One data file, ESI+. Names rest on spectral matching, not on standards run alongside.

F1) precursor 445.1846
LARGE	285.111 [C17H17O4+ (C7H12O4 lost)], 401.158 [C22H25O7+ (C2H4O lost)], 413.158 [C23H25O7+ (CH4O lost)], 445.185 [C24H29O8+ (precursor)]
MEDIUM	111.080 [C7H11O+], 313.106 [C18H17O5+ (C6H12O3 lost)], 327.122 [C19H19O5+ (C5H10O3 lost)], 341.137 [C20H21O5+ (C4H8O3 lost)], 385.163 [C22H25O6+ (C2H4O2 lost)], 427.174 [C24H27O7+ (H2O lost)]
Result: Ion formula C24H29O8+; adduct and structure open. Observed at 368 s.

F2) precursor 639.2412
LARGE	259.096 [C15H15O4+], 473.195 [C29H29O6+ (C5H10O6 lost)], 491.206 [C29H31O7+ (C5H8O5 lost)], 501.190 [C30H29O7+ (C4H10O5 lost)], 519.201 [C30H31O8+ (C4H8O4 lost)], 537.211 [C30H33O9+ (C4H6O3 lost)], 561.210 [C32H33O9+ (C2H6O3 lost)], 579.221 [C32H35O10+ (C2H4O2 lost)]
MEDIUM	407.110, 445.158
Result: [M+H]+ of C34H38O12; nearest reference CC(=O)OC1(C)C(=O)C2=COC3(C=C2C(=C2C(=O)C(C)(OC(C)=O)C(=O)C4=COC5(CCCC(C)O5)CC42)C1=O)CCCC(C)O3, or a close isomer. Observed at 395 s.

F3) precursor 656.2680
LARGE	259.096 [C15H15O4+], 379.116 [C22H19O6+], 473.194 [C29H29O6+ (C5H13NO6 lost)], 491.205 [C29H31O7+ (C5H11NO5 lost)], 501.190, 519.200 [C30H31O8+ (C4H11NO4 lost)], 537.211 [C30H33O9+ (C4H9NO3 lost)], 561.210 [C32H33O9+ (C2H9NO3 lost)], 579.221 [C32H35O10+ (C2H7NO2 lost)]
MEDIUM	445.158 [C19H27NO11+•]
Result: Ion formula C34H42NO12+; adduct and structure open. Observed at 372 s.

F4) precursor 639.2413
LARGE	259.096 [C15H15O4+], 473.195 [C29H29O6+ (C5H10O6 lost)], 491.206 [C29H31O7+ (C5H8O5 lost)], 501.190 [C30H29O7+ (C4H10O5 lost)], 519.201 [C30H31O8+ (C4H8O4 lost)], 537.211 [C30H33O9+ (C4H6O3 lost)], 551.227 [C31H35O9+ (C3H4O3 lost)], 561.210 [C32H33O9+ (C2H6O3 lost)], 579.221 [C32H35O10+ (C2H4O2 lost)], 639.242 [C34H39O12+ (precursor)]
Result: Level 2: C34H38O12 | [M+H]+ | CC(=O)OC1(C)C(=O)C2=COC3(C=C2C(=C2C(=O)C(C)(OC(C)=O)C(=O)C4=COC5(CCCC(C)O5)CC42)C1=O)CCCC(C)O3. Observed at 375 s.

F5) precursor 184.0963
LARGE	139.075 [C8H11O2+ (CH3NO lost)], 184.096 [C9H14NO3+ (precursor)]
MEDIUM	125.059 [C7H9O2+ (C2H5NO lost)], 166.086 [C9H12NO2+ (H2O lost)], 167.070 [C9H11O3+ (NH3 lost)]
SMALL	97.065 [C6H9O+ (C3H5NO2 lost)], 105.033 [C7H5O+ (C2H9NO2 lost)], 142.049 [C6H8NO3+ (C3H6 lost)], 142.086 [C7H12NO2+ (C2H2O lost)], 157.086 [C8H13O3+ (HCN lost)]
Result: C9H14NO3+; most likely C9H13NO3 as [M+H]+. No structure assigned. Observed at 352 s.
Candidates for C9H13NO3 [M+H]+, with the chance of each: 3-Aipta, CC(=O)C1=C(O)C(C(C)C)NC1=O: 0.15; other: 0.85

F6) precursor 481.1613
LARGE	55.018 [C3H3O+], 83.049 [C5H7O+], 111.080 [C7H11O+], 303.077 [C17H16ClO3+ (C7H14O5 lost)], 331.073 [C18H16ClO4+ (C6H14O4 lost)], 377.113 [C20H22ClO5+ (C4H8O3 lost)], 387.098 [C21H20ClO5+ (C3H10O3 lost)], 389.114 [C21H22ClO5+ (C3H8O3 lost)], 449.135 [C23H26ClO7+ (CH4O lost)]
MEDIUM	405.109 [C21H22ClO6+ (C3H8O2 lost)]
Result: C24H30ClO8+; most likely C24H29ClO8 as [M+H]+. No structure assigned. Observed at 362 s.

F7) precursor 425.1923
LARGE	381.166 [C21H26NaO5+ (C2H4O lost)], 425.194 [C23H30NaO6+ (precursor)]
MEDIUM	279.095, 310.117 [C17H19NaO4+•]
SMALL	111.080 [C7H11O+], 139.073 [C6H12NaO2+], 278.102, 379.147, 381.110, 382.169
Result: C23H30NaO6+; most likely C23H30O6 as [M+Na]+. No structure assigned. Observed at 356 s.

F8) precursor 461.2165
LARGE	83.049 [C5H7O+], 111.080 [C7H11O+], 269.117 [C17H17O3+ (C8H16O5 lost)], 297.112 [C18H17O4+ (C7H16O4 lost)], 329.137 [C19H21O5+ (C6H12O3 lost)], 357.169 [C21H25O5+ (C4H8O3 lost)], 385.162 [C22H25O6+ (C3H8O2 lost)], 411.179 [C24H27O6+ (CH6O2 lost)], 429.190 [C24H29O7+ (CH4O lost)]
MEDIUM	353.137
Result: Ion formula C25H33O8+; adduct and structure open. Observed at 399 s.

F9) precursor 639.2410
LARGE	259.096 [C15H15O4+], 473.195 [C29H29O6+ (C5H10O6 lost)], 491.206 [C29H31O7+ (C5H8O5 lost)], 501.190 [C30H29O7+ (C4H10O5 lost)], 519.201 [C30H31O8+ (C4H8O4 lost)], 537.211 [C30H33O9+ (C4H6O3 lost)], 551.226 [C31H35O9+ (C3H4O3 lost)], 561.211 [C32H33O9+ (C2H6O3 lost)], 579.221 [C32H35O10+ (C2H4O2 lost)], 639.241 [C34H39O12+ (precursor)]
Result: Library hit: CC(=O)OC1(C)C(=O)C2=COC3(C=C2C(=C2C(=O)C(C)(OC(C)=O)C(=O)C4=COC5(CCCC(C)O5)CC42)C1=O)CCCC(C)O3; C34H38O12; [M+H]+. Observed at 406 s.

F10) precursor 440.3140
LARGE	175.148 [C13H19+], 220.169 [C14H22NO+], 422.304 [C28H40NO2+ (H2O lost)], 440.315 [C28H42NO3+ (precursor)]
MEDIUM	86.096 [C5H12N+], 95.085 [C7H11+], 121.101 [C9H13+], 314.211 [C20H28NO2+ (C8H14O lost)], 328.226 [C21H30NO2+ (C7H12O lost)], 404.294 [C28H38NO+ (2 H2O lost)]
Result: Ion formula C28H42NO3+; adduct and structure open. Observed at 396 s.

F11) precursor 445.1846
LARGE	401.158 [C22H25O7+ (C2H4O lost)], 445.185 [C24H29O8+ (precursor)]
MEDIUM	111.080 [C7H11O+], 285.111 [C17H17O4+ (C7H12O4 lost)], 297.147 [C19H21O3+ (C5H8O5 lost)], 313.106 [C18H17O5+ (C6H12O3 lost)], 327.122 [C19H19O5+ (C5H10O3 lost)], 341.137 [C20H21O5+ (C4H8O3 lost)], 413.158 [C23H25O7+ (CH4O lost)], 427.174 [C24H27O7+ (H2O lost)]
Result: Ion formula C24H29O8+; adduct and structure open. Observed at 358 s.

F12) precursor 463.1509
LARGE	111.080 [C7H11O+], 359.104 [C20H20ClO4+ (C4H8O3 lost)], 363.099 [C19H20ClO5+ (C5H8O2 lost)], 373.119 [C21H22ClO4+ (C3H6O3 lost)], 401.113 [C22H22ClO5+ (C2H6O2 lost)], 401.159 [C22H25O7+ (C2H3Cl lost)]
MEDIUM	71.086, 345.089 [C19H18ClO4+ (C5H10O3 lost)], 402.116, 419.124 [C22H24ClO6+ (C2H4O lost)]
Result: C24H28ClO7+; most likely C24H27ClO7 as [M+H]+. No structure assigned. Observed at 360 s.

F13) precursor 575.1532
LARGE	155.033 [C7H7O4+], 169.049 [C8H9O4+], 260.067 [C14H12O5+•], 479.111 [C29H19O7+ (C2H8O4 lost)], 515.132 [C29H23O9+ (C2H4O2 lost)], 543.128 [C30H23O10+ (CH4O lost)], 575.153 [C31H27O11+ (precursor)]
MEDIUM	109.028 [C6H5O2+], 163.039 [C9H7O3+], 319.080 [C16H15O7+]
Result: C31H27O11+; most likely C31H26O11 as [M+H]+. No structure assigned. Observed at 371 s.
Candidates for C31H26O11 [M+H]+, with the chance of each: COC(=O)C12Oc3cc4c(c(O)c3C(O)=C1C(=O)CCC2O)C1C=CC2(C4)C(C(=O)c3c(O)cc(C)cc3C2O)C1=O: 0.09; Xanthoquinodin B5, COC(=O)C12Oc3c(c(O)cc4c3C3C=CC5(C4)C(=C(O)c4c(O)cc(C)cc4C5O)C3=O)C(O)=C1C(=O)CCC2O: 0.07; other: 0.84

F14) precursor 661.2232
LARGE	661.223 [C34H38NaO12+ (precursor)]
MEDIUM	573.208 [C31H34NaO9+ (C3H4O3 lost)]
SMALL	471.095, 485.193 [C28H30NaO6+ (C6H8O6 lost)], 513.188, 541.183, 545.213, 574.212, 601.201 [C32H34NaO10+ (C2H4O2 lost)], 633.229 [C33H38NaO11+ (CO lost)]
Result: C34H38O12, [M+Na]+, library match (level 2). SMILES CC(=O)OC1(C)C(=O)C2=COC3(C=C2C(=C2C(=O)C(C)(OC(C)=O)C(=O)C4=COC5(CCCC(C)O5)CC42)C1=O)CCCC(C)O3. Observed at 372 s.

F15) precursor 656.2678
LARGE	259.096 [C15H15O4+], 473.195 [C29H29O6+ (C5H13NO6 lost)], 491.205 [C29H31O7+ (C5H11NO5 lost)], 501.190, 519.201 [C30H31O8+ (C4H11NO4 lost)], 537.211 [C30H33O9+ (C4H9NO3 lost)], 561.210 [C32H33O9+ (C2H9NO3 lost)], 579.221 [C32H35O10+ (C2H7NO2 lost)]
MEDIUM	379.117 [C22H19O6+], 407.111 [C23H19O7+]
Result: Ion formula C34H42NO12+; adduct and structure open. Observed at 402 s.

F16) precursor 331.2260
LARGE	95.049 [C6H7O+], 109.101 [C8H13+], 111.080 [C7H11O+], 141.054 [C7H9O3+ (C14H22 lost)], 261.112, 271.132, 275.055, 289.142, 313.215 [C21H29O2+ (H2O lost)], 331.225 [C21H31O3+ (precursor)]
Result: Ion formula C21H31O3+; adduct and structure open. Observed at 370 s.
Candidates for C21H30O3 [M+H]+, with the chance of each: Turricolol E, CC(C)=CCCC(=CCCC(C)=CCc1cc(O)ccc1O)CO: 0.15; CC(C)=CCCC(C)=C(O)CCC(C)=CCc1cc(O)ccc1O: 0.05; other: 0.80

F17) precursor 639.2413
LARGE	259.096 [C15H15O4+], 473.195 [C29H29O6+ (C5H10O6 lost)], 491.206 [C29H31O7+ (C5H8O5 lost)], 501.190 [C30H29O7+ (C4H10O5 lost)], 519.200 [C30H31O8+ (C4H8O4 lost)], 537.211 [C30H33O9+ (C4H6O3 lost)], 551.227 [C31H35O9+ (C3H4O3 lost)], 561.211 [C32H33O9+ (C2H6O3 lost)], 579.221 [C32H35O10+ (C2H4O2 lost)], 639.242 [C34H39O12+ (precursor)]
Result: C34H38O12, [M+H]+, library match (level 2). SMILES CC(=O)OC1(C)C(=O)C2=COC3(C=C2C(=C2C(=O)C(C)(OC(C)=O)C(=O)C4=COC5(CCCC(C)O5)CC42)C1=O)CCCC(C)O3. Observed at 385 s.

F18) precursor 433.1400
LARGE	111.080 [C7H11O+], 119.085 [C9H11+], 319.072 [C16H16O5P+ (C6H10O2 lost)], 391.130 [C20H24O6P+ (C2H2O lost)], 401.157, 415.129 [C22H24O6P+ (H2O lost)], 433.139 [C22H26O7P+ (precursor)]
MEDIUM	311.151, 317.093 [C17H18O4P+ (C5H8O3 lost)], 370.164
Result: Level 4: C22H25O7P | [M+H]+. Observed at 353 s.

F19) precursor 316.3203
LARGE	316.320 [C19H42NO2+ (precursor)]
MEDIUM	106.086
SMALL	57.070 [C4H9+], 70.065, 71.085 [C5H11+], 85.101 [C6H13+], 88.075, 102.091, 298.310 [C19H40NO+ (H2O lost)]
Result: Ion formula C19H42NO2+; adduct and structure open. Observed at 373 s.

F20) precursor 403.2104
LARGE	287.127 [C17H19O4+ (C6H12O2 lost)], 327.158 [C20H23O4+ (C3H8O2 lost)], 403.211 [C23H31O6+ (precursor)]
MEDIUM	231.065 [C13H11O4+ (C10H20O2 lost)], 255.101 [C16H15O3+ (C7H16O3 lost)], 285.148 [C18H21O3+ (C5H10O3 lost)], 288.133, 371.184 [C22H27O5+ (CH4O lost)]
SMALL	273.112 [C16H17O4+ (C7H14O2 lost)], 315.122 [C18H19O5+ (C5H12O lost)]
Result: Ion formula C23H31O6+; adduct and structure open. Observed at 354 s.

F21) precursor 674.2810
LARGE	69.070 [C5H9+], 377.100 [C22H17O6+], 377.139 [C23H21O5+], 405.131 [C24H21O6+], 423.143 [C24H23O7+], 491.206 [C29H31O7+ (C5H13NO6 lost)], 501.190, 507.200 [C29H31O8+ (C5H13NO5 lost)], 519.200, 537.211 [C30H33O9+ (C4H11NO4 lost)]
Result: C34H44NO13+; most likely C34H40O13 as [M+NH4]+. No structure assigned. Observed at 380 s.

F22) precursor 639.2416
LARGE	259.096 [C15H15O4+], 473.195 [C29H29O6+ (C5H10O6 lost)], 491.206 [C29H31O7+ (C5H8O5 lost)], 501.190 [C30H29O7+ (C4H10O5 lost)], 509.216 [C29H33O8+ (C5H6O4 lost)], 519.200 [C30H31O8+ (C4H8O4 lost)], 537.211 [C30H33O9+ (C4H6O3 lost)], 551.227 [C31H35O9+ (C3H4O3 lost)], 579.221 [C32H35O10+ (C2H4O2 lost)], 639.242 [C34H39O12+ (precursor)]
Result: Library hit: CC(=O)OC1(C)C(=O)C2=COC3(C=C2C(=C2C(=O)C(C)(OC(C)=O)C(=O)C4=COC5(CCCC(C)O5)CC42)C1=O)CCCC(C)O3; C34H38O12; [M+H]+. No standard was run, so an isomer is possible. Observed at 418 s.

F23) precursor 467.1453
LARGE	83.049 [C5H7O+], 111.080 [C7H11O+], 289.062 [C16H14ClO3+ (C7H14O5 lost)], 303.077 [C17H16ClO3+ (C6H12O5 lost)], 331.072 [C18H16ClO4+ (C5H12O4 lost)], 389.114 [C21H22ClO5+ (C2H6O3 lost)], 449.135 [C23H26ClO7+ (H2O lost)]
MEDIUM	55.018 [C3H3O+], 349.082 [C18H18ClO5+ (C5H10O3 lost)], 387.096
Result: C23H28ClO8+; most likely C23H27ClO8 as [M+H]+. No structure assigned. Observed at 346 s.

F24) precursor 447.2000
LARGE	69.070 [C5H9+], 111.080 [C7H11O+], 115.075 [C6H11O2+], 285.184 [C19H25O2+ (C5H6O6 lost)], 287.127 [C17H19O4+ (C7H12O4 lost)], 303.195 [C19H27O3+ (C5H4O5 lost)], 315.231 [C21H31O2+ (C3O6 lost)]
MEDIUM	97.065 [C6H9O+], 415.174 [C23H27O7+ (CH4O lost)], 429.299
Result: C24H31O8+; most likely C24H30O8 as [M+H]+. No structure assigned. Observed at 355 s.

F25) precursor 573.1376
LARGE	337.091 [C16H17O8+], 495.106 [C29H19O8+ (C2H6O3 lost)], 511.138 [C30H23O8+ (CH2O3 lost)], 513.117 [C29H21O9+ (C2H4O2 lost)], 555.127 [C31H23O10+ (H2O lost)], 573.137 [C31H25O11+ (precursor)]
MEDIUM	155.034 [C7H7O4+], 169.049 [C8H9O4+], 385.069 [C23H13O6+ (C8H12O5 lost)], 467.111 [C28H19O7+ (C3H6O4 lost)]
Result: Ion formula C31H25O11+; adduct and structure open. Observed at 416 s.

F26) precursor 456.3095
LARGE	86.096 [C5H12N+], 95.085 [C7H11+], 119.085 [C9H11+], 121.101 [C9H13+], 220.169 [C14H22NO+], 236.164 [C14H22NO2+], 344.221 [C21H30NO3+ (C7H12O lost)], 420.289 [C28H38NO2+ (2 H2O lost)], 438.299 [C28H40NO3+ (H2O lost)], 456.310 [C28H42NO4+ (precursor)]
Result: Ion formula C28H42NO4+; adduct and structure open. Observed at 352 s.

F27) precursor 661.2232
LARGE	661.224 [C34H38NaO12+ (precursor)]
MEDIUM	573.208 [C31H34NaO9+ (C3H4O3 lost)]
SMALL	429.092 [C23H18NaO7+], 485.192 [C28H30NaO6+ (C6H8O6 lost)], 489.115 [C25H22NaO9+ (C9H16O3 lost)], 513.188, 541.184, 545.214, 574.212, 601.203 [C32H34NaO10+ (C2H4O2 lost)]
Result: C34H38O12, [M+Na]+, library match (level 2). SMILES CC(=O)OC1(C)C(=O)C2=COC3(C=C2C(=C2C(=O)C(C)(OC(C)=O)C(=O)C4=COC5(CCCC(C)O5)CC42)C1=O)CCCC(C)O3. Observed at 404 s.

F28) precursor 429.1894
LARGE	55.018 [C3H3O+], 111.080 [C7H11O+], 285.111 [C17H17O4+ (C7H12O3 lost)], 287.091 [C16H15O5+ (C8H14O2 lost)], 353.174 [C22H25O4+ (C2H4O3 lost)], 369.168 [C22H25O5+ (C2H4O2 lost)], 397.163 [C23H25O6+ (CH4O lost)], 429.190 [C24H29O7+ (precursor)]
MEDIUM	57.070 [C4H9+], 313.107 [C18H17O5+ (C6H12O2 lost)]
Result: Ion formula probably C24H29O7+. Observed at 345 s.

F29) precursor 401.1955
LARGE	111.080 [C7H11O+], 257.117 [C16H17O3+ (C7H12O3 lost)], 275.127 [C16H19O4+ (C7H10O2 lost)], 401.197 [C23H29O6+ (precursor)]
MEDIUM	83.049 [C5H7O+], 299.127 [C18H19O4+ (C5H10O2 lost)], 323.163 [C21H23O3+ (C2H6O3 lost)], 355.190 [C22H27O4+ (CH2O2 lost)], 373.200 [C22H29O5+ (CO lost)], 383.185 [C23H27O5+ (H2O lost)]
Result: Ion formula C23H29O6+; adduct and structure open. Observed at 405 s.

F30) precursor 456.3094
LARGE	166.086 [C9H12NO2+], 184.096 [C9H14NO3+], 220.169 [C14H22NO+], 356.060, 357.064, 438.299 [C28H40NO3+ (H2O lost)], 456.310 [C28H42NO4+ (precursor)]
MEDIUM	355.066
SMALL	219.138 [C14H19O2+], 221.172
Result: Ion formula C28H42NO4+; adduct and structure open. Observed at 413 s.

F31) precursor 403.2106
LARGE	111.080 [C7H11O+], 287.127 [C17H19O4+ (C6H12O2 lost)], 327.158 [C20H23O4+ (C3H8O2 lost)], 356.193, 371.184 [C22H27O5+ (CH4O lost)], 384.188, 403.211 [C23H31O6+ (precursor)]
MEDIUM	255.101 [C16H15O3+ (C7H16O3 lost)], 300.130, 357.203
Result: C23H31O6+; most likely C23H30O6 as [M+H]+. No structure assigned. Observed at 372 s.

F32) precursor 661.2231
LARGE	661.224 [C34H38NaO12+ (precursor)]
MEDIUM	573.208 [C31H34NaO9+ (C3H4O3 lost)]
SMALL	471.095, 485.193 [C28H30NaO6+ (C6H8O6 lost)], 513.188, 541.183, 545.214, 574.211, 601.204 [C32H34NaO10+ (C2H4O2 lost)], 633.230 [C33H38NaO11+ (CO lost)]
Result: [M+Na]+ of C34H38O12; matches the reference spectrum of CC(=O)OC1(C)C(=O)C2=COC3(C=C2C(=C2C(=O)C(C)(OC(C)=O)C(=O)C4=COC5(CCCC(C)O5)CC42)C1=O)CCCC(C)O3. Observed at 393 s.

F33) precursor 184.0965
LARGE	139.075 [C8H11O2+ (CH3NO lost)], 184.096 [C9H14NO3+ (precursor)]
MEDIUM	125.060 [C7H9O2+ (C2H5NO lost)], 166.086 [C9H12NO2+ (H2O lost)], 167.070 [C9H11O3+ (NH3 lost)]
SMALL	97.065 [C6H9O+ (C3H5NO2 lost)], 121.065 [C8H9O+ (CH5NO2 lost)], 142.050 [C6H8NO3+ (C3H6 lost)], 142.086 [C7H12NO2+ (C2H2O lost)], 157.086 [C8H13O3+ (HCN lost)]
Result: Ion formula C9H14NO3+; adduct and structure open. Observed at 415 s.

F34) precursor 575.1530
LARGE	169.049 [C8H9O4+], 503.132 [C28H23O9+ (C3H4O2 lost)], 575.153 [C31H27O11+ (precursor)]
MEDIUM	109.028 [C6H5O2+], 155.033 [C7H7O4+], 163.038 [C9H7O3+], 179.033 [C9H7O4+], 485.122 [C28H21O8+ (C3H6O3 lost)], 539.133 [C31H23O9+ (2 H2O lost)], 557.142 [C31H25O10+ (H2O lost)]
Result: C31H27O11+; most likely C31H26O11 as [M+H]+. No structure assigned. Observed at 346 s.
Candidates for C31H26O11 [M+H]+, with the chance of each: COC(=O)C12Oc3cc4c(c(O)c3C(O)=C1C(=O)CCC2O)C1C=CC2(C4)C(C(=O)c3c(O)cc(C)cc3C2O)C1=O: 0.08; Xanthoquinodin B5, COC(=O)C12Oc3c(c(O)cc4c3C3C=CC5(C4)C(=C(O)c4c(O)cc(C)cc4C5O)C3=O)C(O)=C1C(=O)CCC2O: 0.07; other: 0.85

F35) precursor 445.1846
LARGE	445.187 [C24H29O8+ (precursor)]
MEDIUM	333.148 [C22H21O3+ (C2H8O5 lost)], 361.143 [C23H21O4+ (CH8O4 lost)], 369.169 [C22H25O5+ (C2H4O3 lost)], 389.137, 413.158 [C23H25O7+ (CH4O lost)]
SMALL	111.080 [C7H11O+], 285.113 [C17H17O4+ (C7H12O4 lost)], 311.127 [C19H19O4+ (C5H10O4 lost)], 401.159 [C22H25O7+ (C2H4O lost)]
Result: Ion formula probably C24H29O8+. Observed at 389 s.

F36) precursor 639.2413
LARGE	259.096 [C15H15O4+], 491.206 [C29H31O7+ (C5H8O5 lost)], 509.216 [C29H33O8+ (C5H6O4 lost)], 519.200 [C30H31O8+ (C4H8O4 lost)], 537.211 [C30H33O9+ (C4H6O3 lost)], 551.226 [C31H35O9+ (C3H4O3 lost)], 561.210 [C32H33O9+ (C2H6O3 lost)], 579.221 [C32H35O10+ (C2H4O2 lost)], 597.231 [C32H37O11+ (C2H2O lost)], 639.240 [C34H39O12+ (precursor)]
Result: Level 3: C34H38O12 | [M+H]+ | CC1(OC(C)=O)C(=O)C2=COC3(CCCC(C)O3)CC2C(=C2C(=O)C(C)(OC(C)=O)C(=O)C3=COC4(C=C32)CCCC(C)O4)C1=O or isomer. Observed at 346 s.

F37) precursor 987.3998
LARGE	195.062 [C8H12NaO4+], 281.099 [C12H18NaO6+], 367.135 [C16H24NaO8+], 453.172 [C20H30NaO10+], 987.401 [C44H68NaO23+ (precursor)]
MEDIUM	299.109 [C12H20NaO7+], 539.209, 625.244 [C28H42NaO14+]
SMALL	385.146 [C16H26NaO9+], 471.182 [C20H32NaO11+]
Result: C44H68NaO23+; most likely C44H68O23 as [M+Na]+. No structure assigned. Class: Carboxylic acids and derivatives. Observed at 377 s.
Candidates for C44H68O23 [M+Na]+, with the chance of each: CC(O)CC(=O)OC(C)CC(=O)OC(C)CC(=O)OC(C)CC(=O)OC(C)CC(=O)OC(C)CC(=O)OC(C)CC(=O)OC(C)CC(=O)OC(C)CC(=O)OC(C)CC(=O)OC(C)CC(=O)O (in silico): 0.22; other: 0.78

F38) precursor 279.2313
LARGE	67.054 [C5H7+], 81.070 [C6H9+ (C12H22O2 lost)], 95.085 [C7H11+ (C11H20O2 lost)], 109.101 [C8H13+ (C10H18O2 lost)], 123.117 [C9H15+ (C9H16O2 lost)], 279.231 [C18H31O2+ (precursor)]
MEDIUM	69.070 [C5H9+], 121.101 [C9H13+ (C9H18O2 lost)], 137.132 [C10H17+ (C8H14O2 lost)], 149.023
Result: Ion formula C18H31O2+; adduct and structure open. Class: Fatty Acyls. May be an in-source fragment. Observed at 382 s.

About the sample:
Organism: Alternaria
Mass spectrometer: Q Exactive
Extract: ethyl acetate
Method: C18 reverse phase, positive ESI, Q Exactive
Time: 3 weeks
Material: fungal culture extract
Dataset: Chemical and Genetic Fungal Diversity
Repository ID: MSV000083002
